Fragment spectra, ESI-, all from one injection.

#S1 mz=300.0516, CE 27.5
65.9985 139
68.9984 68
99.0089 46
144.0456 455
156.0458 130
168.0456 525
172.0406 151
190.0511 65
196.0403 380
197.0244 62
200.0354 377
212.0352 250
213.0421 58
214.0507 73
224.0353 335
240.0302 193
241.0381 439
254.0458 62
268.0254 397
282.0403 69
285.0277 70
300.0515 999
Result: Composition C15H10NO6-; not identified further. Estimated probability 1.00.
Peaks:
  65.9985 = C3NO-
  68.9984 = C3HO2-
  99.0089 = C4H3O3-
  144.0456 = C9H6NO-
  156.0458 = C10H6NO-
  168.0456 = C11H6NO-
  172.0406 = C10H6NO2-
  200.0354 = C11H6NO3-
  214.0507 = C12H8NO3- loss of C3H2O3
  241.0381 = C13H7NO4-•
  254.0458 = C14H8NO4- loss of CH2O2
  282.0403 = C15H8NO5- loss of H2O
  300.0515 = C15H10NO6- precursor

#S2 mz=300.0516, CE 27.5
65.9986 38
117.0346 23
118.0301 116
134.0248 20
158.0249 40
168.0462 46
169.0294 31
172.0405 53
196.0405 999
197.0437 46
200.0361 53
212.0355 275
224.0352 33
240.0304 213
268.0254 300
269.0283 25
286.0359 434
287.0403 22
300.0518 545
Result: Composition C15H10NO6-; not identified further. Estimated probability 1.00.
Peaks:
  118.0301 = C7H4NO-
  168.0462 = C11H6NO-
  172.0405 = C10H6NO2-
  200.0361 = C11H6NO3-
  286.0359 = C14H8NO6- loss of CH2
  300.0518 = C15H10NO6- precursor

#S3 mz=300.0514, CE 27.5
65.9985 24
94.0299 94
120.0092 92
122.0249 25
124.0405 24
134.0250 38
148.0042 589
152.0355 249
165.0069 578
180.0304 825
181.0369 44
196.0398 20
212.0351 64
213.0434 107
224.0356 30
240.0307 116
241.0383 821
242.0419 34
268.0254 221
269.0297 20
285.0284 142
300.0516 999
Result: Composition C15H10NO6-; not identified further. Estimated probability 1.00.
Peaks:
  94.0299 = C5H4NO-
  134.0250 = C7H4NO2-
  152.0355 = C7H6NO3-
  180.0304 = C8H6NO4-
  213.0434 = C12H7NO3-•
  241.0383 = C13H7NO4-•
  300.0516 = C15H10NO6- precursor

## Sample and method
Species named by the depositors: Aconitum carmichaelii
Mass spectrometer: Q Exactive
Dataset: Reference metabolome of Aconitum carmichaelii, several tissues, redundant spectra removed
